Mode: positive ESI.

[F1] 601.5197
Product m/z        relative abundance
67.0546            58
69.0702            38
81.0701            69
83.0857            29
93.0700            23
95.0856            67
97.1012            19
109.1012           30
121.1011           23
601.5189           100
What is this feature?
C39H69O4+; most likely C39H70O5 as [M+H-H2O]+. No structure assigned. Likely class: Glycerolipids. Confidence 0.91. CE 28.
Fragment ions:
  601.5189: C39H69O4+ precursor
  121.1011: C9H13+
  109.1012: C8H13+
  97.1012: C7H13+
  95.0856: C7H11+
  93.0700: C7H9+
  83.0857: C6H11+
  81.0701: C6H9+
  69.0702: C5H9+
  67.0546: C5H7+

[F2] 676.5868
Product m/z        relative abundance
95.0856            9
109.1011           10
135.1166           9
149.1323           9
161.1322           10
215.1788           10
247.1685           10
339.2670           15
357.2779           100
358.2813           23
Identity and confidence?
C42H78NO5+; most likely C42H74O5 as [M+NH4]+. No structure assigned. Confidence 0.94. CE 28.
Fragment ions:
  357.2779: C24H37O2+
  247.1685: C16H23O2+
  215.1788: C16H23+
  161.1322: C12H17+
  149.1323: C11H17+
  135.1166: C10H15+
  109.1011: C8H13+
  95.0856: C7H11+
Possible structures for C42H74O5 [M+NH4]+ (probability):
  CCCCCCCCCCCCCCCCCC(=O)OC1CCC2(C)C(C1)CC(O)C1C2CCC2(C)C(C(C)CCC(=O)O)CCC12 (in silico), p=7%
  CCCCCCCCCCCCCCCCCC(=O)OC1CCC2(C)C(CCC3C2CC(O)C2(C)C(C(C)CCC(=O)O)CCC32)C1, p=4%
  CCCCCCCCCCCCCCCC(=O)OC1CCC2(C)C(CCC3C2CC(O)C2(C)C(C(C)CCC(=O)OCC)CCC32)C1 (in silico), p=3%
  not listed, p=86%

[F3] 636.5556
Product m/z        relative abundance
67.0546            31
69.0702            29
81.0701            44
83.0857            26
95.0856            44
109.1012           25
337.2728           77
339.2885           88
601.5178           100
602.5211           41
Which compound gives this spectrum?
[M+NH4]+ of DG 18:1_18:2, C39H70O5 (rule-based lipid annotation). CE 28.
Fragment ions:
  601.5178: C39H69O4+ (loss of H2O + NH3)
  339.2885: C21H39O3+
  337.2728: C21H37O3+
  109.1012: C8H13+
  95.0856: C7H11+
  83.0857: C6H11+
  81.0701: C6H9+
  69.0702: C5H9+
  67.0546: C5H7+

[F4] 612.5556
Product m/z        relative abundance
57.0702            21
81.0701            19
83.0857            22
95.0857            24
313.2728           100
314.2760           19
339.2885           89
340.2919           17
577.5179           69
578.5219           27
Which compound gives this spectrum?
DG 16:0_18:1, C37H70O5, [M+NH4]+; diacylglycerol by its class-specific fragments. Chain lengths come from the fragments; sn-positions and double-bond positions are open. CE 28.
Fragment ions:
  577.5179: C37H69O4+ (loss of H2O + NH3)
  339.2885: C21H39O3+
  313.2728: C19H37O3+
  95.0857: C7H11+
  83.0857: C6H11+
  81.0701: C6H9+
  57.0702: C4H9+

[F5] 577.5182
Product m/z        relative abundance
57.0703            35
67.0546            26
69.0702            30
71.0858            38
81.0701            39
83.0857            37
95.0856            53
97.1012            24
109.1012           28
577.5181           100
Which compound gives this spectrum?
Ion formula C37H69O4+; adduct and structure open. Confidence 1.00. Co-elutes with F4, which gives this ion as a fragment: possibly formed in the source. CE 28.
Fragment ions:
  577.5181: C37H69O4+ precursor
  109.1012: C8H13+
  97.1012: C7H13+
  95.0856: C7H11+
  83.0857: C6H11+
  81.0701: C6H9+
  71.0858: C5H11+
  69.0702: C5H9+
  67.0546: C5H7+
  57.0703: C4H9+

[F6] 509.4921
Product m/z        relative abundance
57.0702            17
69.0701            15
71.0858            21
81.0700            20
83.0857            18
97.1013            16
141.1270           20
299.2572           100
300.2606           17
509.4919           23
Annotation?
Best ion formula, uncertain: C33H65O3+. Another ion of the same compound would help confirm this. Confidence 0.86. CE 28.
Fragment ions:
  509.4919: C33H65O3+ precursor
  299.2572: C18H35O3+
  141.1270: C9H17O+
  97.1013: C7H13+
  83.0857: C6H11+
  81.0700: C6H9+
  71.0858: C5H11+
  69.0701: C5H9+
  57.0702: C4H9+

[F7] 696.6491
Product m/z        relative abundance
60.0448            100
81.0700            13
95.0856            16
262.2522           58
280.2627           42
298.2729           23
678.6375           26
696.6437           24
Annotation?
C43H86NO5+; most likely C43H85NO5 as [M+H]+. No structure assigned. Likely class: Sphingolipids. Confidence 0.99. CE 28.
Fragment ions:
  696.6437: C43H86NO5+ precursor
  678.6375: C43H84NO4+ (loss of H2O)
  298.2729: C18H36NO2+
  280.2627: C18H34NO+
  262.2522: C18H32N+
  95.0856: C7H11+
  81.0700: C6H9+
  60.0448: C2H6NO+

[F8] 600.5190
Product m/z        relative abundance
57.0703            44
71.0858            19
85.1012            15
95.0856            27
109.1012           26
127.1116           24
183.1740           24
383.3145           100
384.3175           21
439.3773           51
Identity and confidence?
[M+NH4]+ of TG 32:0, C35H66O6 (rule-based lipid annotation). CE 28.
Fragment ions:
  439.3773: C27H51O4+ (loss of C8H19NO2)
  383.3145: C23H43O4+
  183.1740: C12H23O+
  127.1116: C8H15O+
  109.1012: C8H13+
  95.0856: C7H11+
  85.1012: C6H13+
  71.0858: C5H11+
  57.0703: C4H9+
